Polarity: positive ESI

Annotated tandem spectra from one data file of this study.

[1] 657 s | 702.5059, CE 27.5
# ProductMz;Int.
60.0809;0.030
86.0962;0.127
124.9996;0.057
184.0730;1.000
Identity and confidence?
Assigned ions: 124.9996 C2H6O4P+, 86.0962 C5H12N+. Lipid: PC 30:2 (C38H72NO8P, [M+H]+).

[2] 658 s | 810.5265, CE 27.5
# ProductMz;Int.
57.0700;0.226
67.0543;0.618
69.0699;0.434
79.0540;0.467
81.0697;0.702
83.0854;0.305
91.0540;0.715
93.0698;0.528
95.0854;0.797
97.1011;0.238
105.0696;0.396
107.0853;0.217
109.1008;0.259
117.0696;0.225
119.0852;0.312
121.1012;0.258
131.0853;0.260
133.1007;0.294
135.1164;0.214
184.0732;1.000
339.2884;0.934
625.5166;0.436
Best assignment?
Fragments: 339.2884 C21H39O3+, 95.0854 C7H11+, 93.0698 C7H9+, 91.0540 C7H7+, 81.0697 C6H9+, 67.0543 C5H7+. Level 3: PS 38:5 | C44H76NO10P | [M+H]+.

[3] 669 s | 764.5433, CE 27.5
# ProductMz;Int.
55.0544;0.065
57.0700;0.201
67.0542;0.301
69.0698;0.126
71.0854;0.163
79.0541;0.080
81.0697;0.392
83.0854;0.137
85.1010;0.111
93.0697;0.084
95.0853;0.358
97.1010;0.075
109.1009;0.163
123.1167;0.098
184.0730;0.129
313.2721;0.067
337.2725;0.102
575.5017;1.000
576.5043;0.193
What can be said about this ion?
Peaks explained: 575.5017 C37H67O4+, 109.1009 C8H13+, 95.0853 C7H11+, 81.0697 C6H9+, 67.0542 C5H7+, 57.0700 C4H9+. Level 3: PG 34:2 | C40H75O10P | [M+NH4]+.

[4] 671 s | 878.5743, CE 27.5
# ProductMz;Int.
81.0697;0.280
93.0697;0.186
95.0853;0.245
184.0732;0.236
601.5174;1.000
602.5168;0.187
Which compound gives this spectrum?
Peaks explained: 601.5174 C39H69O4+, 95.0853 C7H11+, 93.0697 C7H9+, 81.0697 C6H9+. Level 3: PI 36:3 | C45H81O13P | [M+NH4]+.

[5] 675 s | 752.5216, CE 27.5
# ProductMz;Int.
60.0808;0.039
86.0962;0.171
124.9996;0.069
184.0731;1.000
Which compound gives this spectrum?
Lipid PC 34:5 (C42H74NO8P, [M+H]+); chains and positions are not fixed. Confidence 0.99.

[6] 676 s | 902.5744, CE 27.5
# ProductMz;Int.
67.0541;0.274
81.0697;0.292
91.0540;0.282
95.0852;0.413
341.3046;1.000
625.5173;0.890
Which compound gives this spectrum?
Fragment formulas: 625.5173 C41H69O4+, 341.3046 C21H41O3+, 95.0852 C7H11+, 81.0697 C6H9+. Fragments are those of a phosphatidylinositol. Mass fits PI 38:5, C47H81O13P, as [M+NH4]+.

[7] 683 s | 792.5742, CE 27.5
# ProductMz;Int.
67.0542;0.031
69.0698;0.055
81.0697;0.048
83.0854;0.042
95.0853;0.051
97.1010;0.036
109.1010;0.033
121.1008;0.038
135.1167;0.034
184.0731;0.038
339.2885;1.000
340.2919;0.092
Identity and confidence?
Ion formula probably C42H83NO10P+.

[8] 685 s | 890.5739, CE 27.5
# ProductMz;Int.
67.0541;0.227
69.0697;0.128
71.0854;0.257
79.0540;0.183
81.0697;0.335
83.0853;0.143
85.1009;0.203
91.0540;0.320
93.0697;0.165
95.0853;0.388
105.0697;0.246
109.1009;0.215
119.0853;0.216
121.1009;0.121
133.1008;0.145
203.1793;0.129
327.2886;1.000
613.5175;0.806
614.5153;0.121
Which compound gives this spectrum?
Main product ions: 613.5175 C40H69O4+, 327.2886 C20H39O3+. Fragments are those of a phosphatidylinositol. Mass fits PI 37:4, C46H81O13P, as [M+NH4]+.

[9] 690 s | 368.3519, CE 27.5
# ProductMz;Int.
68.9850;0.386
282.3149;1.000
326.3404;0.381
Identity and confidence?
Main product ions: 326.3404 C21H44NO+, 282.3149 C19H40N+. The ion is C23H46NO2+. Confidence 0.98.

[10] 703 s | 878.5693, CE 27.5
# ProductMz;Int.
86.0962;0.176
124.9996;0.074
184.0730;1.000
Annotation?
Assigned ions: 124.9996 C2H6O4P+, 86.0962 C5H12N+. phosphatidylcholine; PC 44:12; C52H80NO8P; [M+H]+.

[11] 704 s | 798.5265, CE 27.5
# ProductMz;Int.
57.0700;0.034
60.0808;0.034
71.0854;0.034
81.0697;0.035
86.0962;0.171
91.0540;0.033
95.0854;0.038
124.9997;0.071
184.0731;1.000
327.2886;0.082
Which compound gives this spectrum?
Unassigned.

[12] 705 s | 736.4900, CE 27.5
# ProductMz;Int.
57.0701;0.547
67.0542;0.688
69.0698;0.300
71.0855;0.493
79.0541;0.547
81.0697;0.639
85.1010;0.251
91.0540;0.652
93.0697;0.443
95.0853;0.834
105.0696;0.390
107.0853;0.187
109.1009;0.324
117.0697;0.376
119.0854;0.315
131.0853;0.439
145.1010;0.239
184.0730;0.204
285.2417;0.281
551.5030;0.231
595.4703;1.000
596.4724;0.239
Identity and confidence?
Fragments: 95.0853 C7H11+, 91.0540 C7H7+, 67.0542 C5H7+. The ion is C41H71NO8P+. Confidence 1.00.

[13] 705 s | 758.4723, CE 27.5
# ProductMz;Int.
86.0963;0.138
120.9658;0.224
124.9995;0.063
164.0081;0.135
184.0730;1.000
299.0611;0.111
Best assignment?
The ion is C41H70NNaO8P+. This ion alone may not settle the call. Confidence 0.98.

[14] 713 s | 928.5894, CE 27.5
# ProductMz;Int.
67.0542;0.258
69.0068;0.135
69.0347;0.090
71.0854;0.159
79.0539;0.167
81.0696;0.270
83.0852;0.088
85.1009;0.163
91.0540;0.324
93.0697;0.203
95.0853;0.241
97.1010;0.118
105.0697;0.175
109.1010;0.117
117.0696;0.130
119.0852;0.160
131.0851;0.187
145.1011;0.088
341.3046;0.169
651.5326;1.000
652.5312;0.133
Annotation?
Assigned ions: 91.0540 C7H7+, 81.0696 C6H9+. [M+NH4]+ of PI 40:6, C49H83O13P (rule-based lipid annotation).

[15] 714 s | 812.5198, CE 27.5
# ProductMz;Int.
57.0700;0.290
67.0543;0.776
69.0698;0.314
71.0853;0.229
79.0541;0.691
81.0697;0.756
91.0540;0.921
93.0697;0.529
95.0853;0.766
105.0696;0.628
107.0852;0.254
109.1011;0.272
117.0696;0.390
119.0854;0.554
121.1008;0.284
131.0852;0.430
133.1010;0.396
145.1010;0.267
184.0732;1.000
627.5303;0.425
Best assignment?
Level 4: C47H75NO8P+.

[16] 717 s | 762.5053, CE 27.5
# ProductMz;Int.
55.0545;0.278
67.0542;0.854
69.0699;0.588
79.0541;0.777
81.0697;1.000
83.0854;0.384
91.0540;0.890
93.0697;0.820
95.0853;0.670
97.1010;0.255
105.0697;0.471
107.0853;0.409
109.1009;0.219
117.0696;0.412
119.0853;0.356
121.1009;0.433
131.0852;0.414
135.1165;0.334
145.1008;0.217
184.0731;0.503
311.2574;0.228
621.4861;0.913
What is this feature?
Fragments: 621.4861 C41H65O4+, 91.0540 C7H7+, 81.0697 C6H9+, 67.0542 C5H7+. The ion is C43H73NO8P+. Class: Glycerophospholipids. Confidence 0.99.

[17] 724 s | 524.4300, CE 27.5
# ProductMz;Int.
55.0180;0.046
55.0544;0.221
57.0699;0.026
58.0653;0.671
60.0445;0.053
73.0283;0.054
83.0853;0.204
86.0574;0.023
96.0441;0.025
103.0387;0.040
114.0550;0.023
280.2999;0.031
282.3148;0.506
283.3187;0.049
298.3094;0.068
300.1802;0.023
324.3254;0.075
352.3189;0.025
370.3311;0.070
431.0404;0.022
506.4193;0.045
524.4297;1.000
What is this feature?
Fragments: 282.3148 C19H40N+, 83.0853 C6H11+, 58.0653 C3H8N+, 55.0544 C4H7+. Ion formula probably C31H58NO5+. Confidence 0.69.

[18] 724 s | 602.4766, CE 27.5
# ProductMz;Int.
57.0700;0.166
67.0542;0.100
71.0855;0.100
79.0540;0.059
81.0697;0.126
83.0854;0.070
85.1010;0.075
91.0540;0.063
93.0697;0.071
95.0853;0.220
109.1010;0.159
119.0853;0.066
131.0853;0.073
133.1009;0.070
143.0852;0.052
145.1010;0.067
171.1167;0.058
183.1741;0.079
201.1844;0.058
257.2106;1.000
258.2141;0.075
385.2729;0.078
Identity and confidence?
Fragments: 257.2106 C15H29O3+, 95.0853 C7H11+. Ion C37H64NO5+, likely [M+NH4]+ of C37H60O5; structure open. Confidence 0.99.

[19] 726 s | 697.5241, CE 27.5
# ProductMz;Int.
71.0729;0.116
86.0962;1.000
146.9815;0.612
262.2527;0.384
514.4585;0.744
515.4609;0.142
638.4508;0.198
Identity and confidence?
Fragments: 514.4585 C32H61NNaO2+, 86.0962 C5H12N+. Lipid SM 32:1;O2 (C37H75N2O6P, [M+Na]+); chains and positions are not fixed. Confidence 0.96.

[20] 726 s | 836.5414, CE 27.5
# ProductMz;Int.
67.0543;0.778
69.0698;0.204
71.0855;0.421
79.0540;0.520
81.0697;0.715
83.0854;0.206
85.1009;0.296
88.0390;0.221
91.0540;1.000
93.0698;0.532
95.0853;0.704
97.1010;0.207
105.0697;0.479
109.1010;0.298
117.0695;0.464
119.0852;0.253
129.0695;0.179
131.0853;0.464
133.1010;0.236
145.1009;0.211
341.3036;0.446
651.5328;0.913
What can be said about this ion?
Assigned ions: 95.0853 C7H11+, 91.0540 C7H7+, 81.0697 C6H9+, 67.0543 C5H7+. Lipid: PS 40:6 (C46H78NO10P, [M+H]+).

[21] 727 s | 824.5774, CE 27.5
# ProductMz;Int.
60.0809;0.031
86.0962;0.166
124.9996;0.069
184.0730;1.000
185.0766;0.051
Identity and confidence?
Fragments: 124.9996 C2H6O4P+, 86.0962 C5H12N+. Lipid PC 38:5;O (C46H82NO9P, [M+H]+); chains and positions are not fixed. Confidence 0.94.

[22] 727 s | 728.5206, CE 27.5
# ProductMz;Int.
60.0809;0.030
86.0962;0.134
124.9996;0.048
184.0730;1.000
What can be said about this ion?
Assigned ions: 124.9996 C2H6O4P+, 86.0962 C5H12N+. Level 3: PC 32:3 | C40H74NO8P | [M+H]+.

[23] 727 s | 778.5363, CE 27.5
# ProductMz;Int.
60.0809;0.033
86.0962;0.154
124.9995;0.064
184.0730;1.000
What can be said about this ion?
Assigned ions: 124.9995 C2H6O4P+, 86.0962 C5H12N+. Fragments are those of a phosphatidylcholine. Mass fits PC 36:6, C44H76NO8P, as [M+H]+.

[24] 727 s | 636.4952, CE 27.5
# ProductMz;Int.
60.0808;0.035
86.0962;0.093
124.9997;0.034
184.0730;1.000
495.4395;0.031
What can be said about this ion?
Ion C34H71NO7P+, likely [M+H]+ of C34H70NO7P; structure open. Class: Glycerophospholipids. Confidence 1.00.

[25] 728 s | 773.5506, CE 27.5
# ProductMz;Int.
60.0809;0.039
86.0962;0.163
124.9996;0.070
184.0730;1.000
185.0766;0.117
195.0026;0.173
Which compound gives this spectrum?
No annotation.
